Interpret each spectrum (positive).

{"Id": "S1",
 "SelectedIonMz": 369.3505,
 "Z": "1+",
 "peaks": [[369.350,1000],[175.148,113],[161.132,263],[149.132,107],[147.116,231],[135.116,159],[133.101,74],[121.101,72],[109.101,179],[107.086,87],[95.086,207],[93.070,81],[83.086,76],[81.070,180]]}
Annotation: The ion is C27H45+. Class: Steroids and steroid derivatives. Observed at 16.9 min.
Peaks:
- m/z 81.070 C6H9+
- m/z 83.086 C6H11+
- m/z 93.070 C7H9+
- m/z 95.086 C7H11+
- m/z 107.086 C8H11+
- m/z 109.101 C8H13+
- m/z 121.101 C9H13+
- m/z 133.101 C10H13+
- m/z 135.116 C10H15+
- m/z 147.116 C11H15+
- m/z 149.132 C11H17+
- m/z 161.132 C12H17+
- m/z 175.148 C13H19+
- m/z 369.350 precursor

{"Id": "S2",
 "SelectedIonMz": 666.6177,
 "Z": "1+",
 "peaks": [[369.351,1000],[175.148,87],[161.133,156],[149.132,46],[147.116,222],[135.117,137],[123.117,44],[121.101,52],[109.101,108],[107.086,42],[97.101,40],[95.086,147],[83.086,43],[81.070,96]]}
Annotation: CE 18:2, C45H76O2, [M+NH4]+; cholesteryl ester by its class-specific fragments. Observed at 17.6 min.
Peaks:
- m/z 81.070 C6H9+
- m/z 83.086 C6H11+
- m/z 95.086 C7H11+
- m/z 107.086 C8H11+
- m/z 109.101 C8H13+
- m/z 121.101 C9H13+
- m/z 123.117 C9H15+
- m/z 135.117 C10H15+
- m/z 147.116 C11H15+
- m/z 149.132 C11H17+
- m/z 161.133 C12H17+
- m/z 175.148 C13H19+
- m/z 369.351 C27H45+

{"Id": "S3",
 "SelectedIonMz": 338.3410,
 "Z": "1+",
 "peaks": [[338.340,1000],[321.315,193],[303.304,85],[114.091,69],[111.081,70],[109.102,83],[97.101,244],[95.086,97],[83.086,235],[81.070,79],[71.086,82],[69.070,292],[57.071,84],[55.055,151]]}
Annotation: [M+H]+ of C22H43NO. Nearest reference: FA 22:1 amide; the fit is partial. The chain is known only by its carbons and double bonds. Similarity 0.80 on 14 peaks. Observed at 17.9 min.
Peaks:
- m/z 55.055 C4H7+
- m/z 57.071 C4H9+
- m/z 69.070 C5H9+
- m/z 71.086 C5H11+
- m/z 81.070 C6H9+
- m/z 83.086 C6H11+
- m/z 95.086 C7H11+
- m/z 97.101 C7H13+
- m/z 109.102 C8H13+
- m/z 114.091 C6H12NO+
- m/z 303.304 C22H39+
- m/z 321.315 C22H41O+
- m/z 338.340 precursor

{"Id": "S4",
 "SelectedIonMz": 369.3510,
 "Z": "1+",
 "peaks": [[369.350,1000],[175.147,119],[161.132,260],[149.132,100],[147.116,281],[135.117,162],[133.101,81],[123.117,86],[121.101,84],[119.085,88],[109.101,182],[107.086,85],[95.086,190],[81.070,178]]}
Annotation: The ion is C27H45+. Observed at 17.9 min.
Peaks:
- m/z 81.070 C6H9+
- m/z 95.086 C7H11+
- m/z 107.086 C8H11+
- m/z 109.101 C8H13+
- m/z 119.085 C9H11+
- m/z 121.101 C9H13+
- m/z 123.117 C9H15+
- m/z 133.101 C10H13+
- m/z 135.117 C10H15+
- m/z 147.116 C11H15+
- m/z 149.132 C11H17+
- m/z 161.132 C12H17+
- m/z 175.147 C13H19+
- m/z 369.350 precursor

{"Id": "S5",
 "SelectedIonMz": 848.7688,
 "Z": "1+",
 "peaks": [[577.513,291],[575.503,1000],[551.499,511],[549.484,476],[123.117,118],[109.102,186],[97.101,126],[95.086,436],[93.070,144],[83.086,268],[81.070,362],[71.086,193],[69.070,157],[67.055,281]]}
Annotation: [M+NH4]+ of TG 50:2, C53H98O6 (rule-based lipid annotation). Observed at 17.3 min.
Peaks:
- m/z 67.055 C5H7+
- m/z 69.070 C5H9+
- m/z 71.086 C5H11+
- m/z 81.070 C6H9+
- m/z 83.086 C6H11+
- m/z 93.070 C7H9+
- m/z 95.086 C7H11+
- m/z 97.101 C7H13+
- m/z 109.102 C8H13+
- m/z 123.117 C9H15+
- m/z 575.503 C37H67O4+

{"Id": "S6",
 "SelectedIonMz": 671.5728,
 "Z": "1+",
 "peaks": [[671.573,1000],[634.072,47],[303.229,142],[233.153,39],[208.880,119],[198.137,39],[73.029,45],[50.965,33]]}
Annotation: Lipid CE 18:2 (C45H76O2, [M+Na]+); chains and positions are not fixed. Another ion of the same compound would help confirm this. Observed at 17.6 min.
Peaks:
- m/z 73.029 C3H5O2+
- m/z 233.153 C15H21O2+
- m/z 303.229 C18H32NaO2+
- m/z 671.573 precursor

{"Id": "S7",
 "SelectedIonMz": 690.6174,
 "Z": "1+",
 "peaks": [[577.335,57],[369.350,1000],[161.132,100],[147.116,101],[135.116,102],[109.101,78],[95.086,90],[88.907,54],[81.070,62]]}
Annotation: Fragments are those of a cholesteryl ester. Mass fits CE 20:4, C47H76O2, as [M+NH4]+. The chain is known only by its carbons and double bonds. Observed at 17.3 min.
Peaks:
- m/z 81.070 C6H9+
- m/z 95.086 C7H11+
- m/z 109.101 C8H13+
- m/z 135.116 C10H15+
- m/z 147.116 C11H15+
- m/z 161.132 C12H17+

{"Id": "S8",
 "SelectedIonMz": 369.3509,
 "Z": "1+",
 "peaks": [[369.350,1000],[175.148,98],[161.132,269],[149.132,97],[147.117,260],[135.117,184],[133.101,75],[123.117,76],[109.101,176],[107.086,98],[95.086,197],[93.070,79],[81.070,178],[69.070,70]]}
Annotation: The ion is C27H45+. Class: Steroids and steroid derivatives. Observed at 17.7 min.
Peaks:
- m/z 69.070 C5H9+
- m/z 81.070 C6H9+
- m/z 93.070 C7H9+
- m/z 95.086 C7H11+
- m/z 107.086 C8H11+
- m/z 109.101 C8H13+
- m/z 123.117 C9H15+
- m/z 133.101 C10H13+
- m/z 135.117 C10H15+
- m/z 147.117 C11H15+
- m/z 149.132 C11H17+
- m/z 161.132 C12H17+
- m/z 175.148 C13H19+
- m/z 369.350 precursor

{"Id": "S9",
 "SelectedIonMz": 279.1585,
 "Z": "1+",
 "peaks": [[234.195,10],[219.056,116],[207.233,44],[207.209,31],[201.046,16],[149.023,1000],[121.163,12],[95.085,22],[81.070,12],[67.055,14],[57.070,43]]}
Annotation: Formula C16H22O4, ion [M+H]+. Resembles Dibutyl phthalate (CCCCOC(=O)c1ccccc1C(=O)OCCCC) but not peak for peak; possibly an isomer. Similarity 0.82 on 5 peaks. Observed at 17.3 min.
Peaks:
- m/z 57.070 C4H9+
- m/z 67.055 C5H7+
- m/z 81.070 C6H9+
- m/z 95.085 C7H11+
- m/z 149.023 C8H5O3+

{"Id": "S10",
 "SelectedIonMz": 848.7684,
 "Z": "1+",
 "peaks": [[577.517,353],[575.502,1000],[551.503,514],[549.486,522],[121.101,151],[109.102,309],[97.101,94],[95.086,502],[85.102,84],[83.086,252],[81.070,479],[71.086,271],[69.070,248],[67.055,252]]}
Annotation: [M+NH4]+ of TG 50:2, C53H98O6 (rule-based lipid annotation). Sum composition; the individual chains are not resolved. Observed at 17.5 min.
Peaks:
- m/z 67.055 C5H7+
- m/z 69.070 C5H9+
- m/z 71.086 C5H11+
- m/z 81.070 C6H9+
- m/z 83.086 C6H11+
- m/z 85.102 C6H13+
- m/z 95.086 C7H11+
- m/z 97.101 C7H13+
- m/z 109.102 C8H13+
- m/z 121.101 C9H13+
- m/z 549.486 C35H65O4+
- m/z 551.503 C35H67O4+
- m/z 575.502 C37H67O4+
- m/z 577.517 C37H69O4+

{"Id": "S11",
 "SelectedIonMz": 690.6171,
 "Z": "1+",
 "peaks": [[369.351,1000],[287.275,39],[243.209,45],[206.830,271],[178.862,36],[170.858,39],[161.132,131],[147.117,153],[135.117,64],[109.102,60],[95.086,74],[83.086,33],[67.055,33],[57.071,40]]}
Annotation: cholesteryl ester; CE 20:4; C47H76O2; [M+NH4]+. The chain is known only by its carbons and double bonds. Observed at 17.0 min.
Peaks:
- m/z 57.071 C4H9+
- m/z 95.086 C7H11+
- m/z 109.102 C8H13+
- m/z 135.117 C10H15+
- m/z 147.117 C11H15+
- m/z 161.132 C12H17+
- m/z 369.351 C27H45+

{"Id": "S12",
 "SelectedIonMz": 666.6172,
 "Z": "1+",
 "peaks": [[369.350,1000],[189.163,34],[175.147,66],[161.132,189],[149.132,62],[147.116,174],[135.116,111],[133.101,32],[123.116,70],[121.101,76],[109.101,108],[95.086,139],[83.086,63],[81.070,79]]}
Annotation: CE 18:2, C45H76O2, [M+NH4]+; cholesteryl ester by its class-specific fragments. Observed at 17.2 min.
Peaks:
- m/z 81.070 C6H9+
- m/z 83.086 C6H11+
- m/z 95.086 C7H11+
- m/z 109.101 C8H13+
- m/z 121.101 C9H13+
- m/z 123.116 C9H15+
- m/z 135.116 C10H15+
- m/z 147.116 C11H15+
- m/z 149.132 C11H17+
- m/z 161.132 C12H17+
- m/z 175.147 C13H19+

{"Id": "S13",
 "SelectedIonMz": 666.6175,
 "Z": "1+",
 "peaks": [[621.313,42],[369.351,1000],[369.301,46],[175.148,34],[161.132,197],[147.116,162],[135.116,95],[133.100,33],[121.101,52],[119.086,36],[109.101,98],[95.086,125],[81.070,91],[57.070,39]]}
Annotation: CE 18:2, C45H76O2, [M+NH4]+; cholesteryl ester by its class-specific fragments. The chain is known only by its carbons and double bonds. Observed at 17.8 min.
Peaks:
- m/z 81.070 C6H9+
- m/z 95.086 C7H11+
- m/z 109.101 C8H13+
- m/z 121.101 C9H13+
- m/z 135.116 C10H15+
- m/z 147.116 C11H15+
- m/z 161.132 C12H17+
- m/z 369.351 C27H45+

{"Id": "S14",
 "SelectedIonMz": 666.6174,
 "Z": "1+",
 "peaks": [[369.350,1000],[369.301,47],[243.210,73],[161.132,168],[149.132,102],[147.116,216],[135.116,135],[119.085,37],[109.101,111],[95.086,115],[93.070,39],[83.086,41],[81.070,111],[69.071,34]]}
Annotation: Lipid: CE 18:2 (C45H76O2, [M+NH4]+). Observed at 17.4 min.
Peaks:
- m/z 81.070 C6H9+
- m/z 83.086 C6H11+
- m/z 95.086 C7H11+
- m/z 109.101 C8H13+
- m/z 135.116 C10H15+
- m/z 147.116 C11H15+
- m/z 149.132 C11H17+
- m/z 161.132 C12H17+
- m/z 243.210 C18H27+
- m/z 369.350 C27H45+

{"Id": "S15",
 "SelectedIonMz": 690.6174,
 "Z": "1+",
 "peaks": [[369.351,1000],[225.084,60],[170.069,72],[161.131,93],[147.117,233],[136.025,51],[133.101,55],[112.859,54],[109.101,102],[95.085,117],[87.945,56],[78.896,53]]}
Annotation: Lipid: CE 20:4 (C47H76O2, [M+NH4]+). Observed at 17.9 min.
Peaks:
- m/z 95.085 C7H11+
- m/z 109.101 C8H13+
- m/z 133.101 C10H13+
- m/z 147.117 C11H15+
- m/z 369.351 C27H45+

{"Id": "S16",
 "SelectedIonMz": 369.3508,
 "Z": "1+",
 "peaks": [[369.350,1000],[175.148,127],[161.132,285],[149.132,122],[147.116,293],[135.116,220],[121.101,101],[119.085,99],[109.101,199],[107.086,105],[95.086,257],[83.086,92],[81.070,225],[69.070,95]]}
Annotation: The ion is C27H45+. Class: Steroids and steroid derivatives. Observed at 17.5 min.
Peaks:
- m/z 69.070 C5H9+
- m/z 81.070 C6H9+
- m/z 83.086 C6H11+
- m/z 95.086 C7H11+
- m/z 107.086 C8H11+
- m/z 109.101 C8H13+
- m/z 119.085 C9H11+
- m/z 121.101 C9H13+
- m/z 135.116 C10H15+
- m/z 147.116 C11H15+
- m/z 149.132 C11H17+
- m/z 161.132 C12H17+
- m/z 175.148 C13H19+
- m/z 369.350 precursor

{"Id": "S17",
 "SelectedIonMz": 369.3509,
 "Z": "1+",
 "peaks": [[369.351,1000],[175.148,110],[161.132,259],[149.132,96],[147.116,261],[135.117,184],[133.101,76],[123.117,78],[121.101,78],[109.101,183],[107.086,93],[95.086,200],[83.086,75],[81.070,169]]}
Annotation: The ion is C27H45+. Class: Steroids and steroid derivatives. Observed at 17.3 min.
Peaks:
- m/z 81.070 C6H9+
- m/z 83.086 C6H11+
- m/z 95.086 C7H11+
- m/z 107.086 C8H11+
- m/z 109.101 C8H13+
- m/z 121.101 C9H13+
- m/z 123.117 C9H15+
- m/z 133.101 C10H13+
- m/z 135.117 C10H15+
- m/z 147.116 C11H15+
- m/z 149.132 C11H17+
- m/z 161.132 C12H17+
- m/z 175.148 C13H19+
- m/z 369.351 precursor

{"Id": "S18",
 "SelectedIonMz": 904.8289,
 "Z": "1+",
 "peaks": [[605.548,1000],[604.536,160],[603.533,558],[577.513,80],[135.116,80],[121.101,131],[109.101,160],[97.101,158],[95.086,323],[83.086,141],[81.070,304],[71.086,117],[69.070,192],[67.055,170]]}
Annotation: Level 3: TG 54:2 | C57H106O6 | [M+NH4]+. Only the total of carbons and double bonds is known. Observed at 17.0 min.
Peaks:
- m/z 67.055 C5H7+
- m/z 69.070 C5H9+
- m/z 71.086 C5H11+
- m/z 81.070 C6H9+
- m/z 83.086 C6H11+
- m/z 95.086 C7H11+
- m/z 97.101 C7H13+
- m/z 109.101 C8H13+
- m/z 121.101 C9H13+
- m/z 135.116 C10H15+
- m/z 603.533 C39H71O4+

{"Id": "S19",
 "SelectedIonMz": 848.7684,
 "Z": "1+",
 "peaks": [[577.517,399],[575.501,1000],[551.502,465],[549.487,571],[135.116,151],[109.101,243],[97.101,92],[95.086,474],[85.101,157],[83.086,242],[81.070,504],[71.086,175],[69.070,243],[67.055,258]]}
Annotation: Level 3: TG 50:2 | C53H98O6 | [M+NH4]+. Observed at 17.8 min.
Peaks:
- m/z 67.055 C5H7+
- m/z 69.070 C5H9+
- m/z 71.086 C5H11+
- m/z 81.070 C6H9+
- m/z 83.086 C6H11+
- m/z 85.101 C6H13+
- m/z 95.086 C7H11+
- m/z 97.101 C7H13+
- m/z 109.101 C8H13+
- m/z 135.116 C10H15+
- m/z 549.487 C35H65O4+
- m/z 551.502 C35H67O4+
- m/z 577.517 C37H69O4+

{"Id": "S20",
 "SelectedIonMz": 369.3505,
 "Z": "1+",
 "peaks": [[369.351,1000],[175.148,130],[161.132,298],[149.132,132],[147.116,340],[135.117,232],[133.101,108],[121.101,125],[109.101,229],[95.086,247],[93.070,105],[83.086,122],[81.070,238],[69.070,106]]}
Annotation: The ion is C27H45+. Class: Steroids and steroid derivatives. Observed at 17.1 min.
Peaks:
- m/z 69.070 C5H9+
- m/z 81.070 C6H9+
- m/z 83.086 C6H11+
- m/z 93.070 C7H9+
- m/z 95.086 C7H11+
- m/z 109.101 C8H13+
- m/z 121.101 C9H13+
- m/z 133.101 C10H13+
- m/z 135.117 C10H15+
- m/z 147.116 C11H15+
- m/z 149.132 C11H17+
- m/z 161.132 C12H17+
- m/z 175.148 C13H19+
- m/z 369.351 precursor

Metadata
Organism: Homo sapiens
Mass spectrometer: Q-Exactive HF
Run details: time: before training; treatment: before mindfulness training (control)
Project: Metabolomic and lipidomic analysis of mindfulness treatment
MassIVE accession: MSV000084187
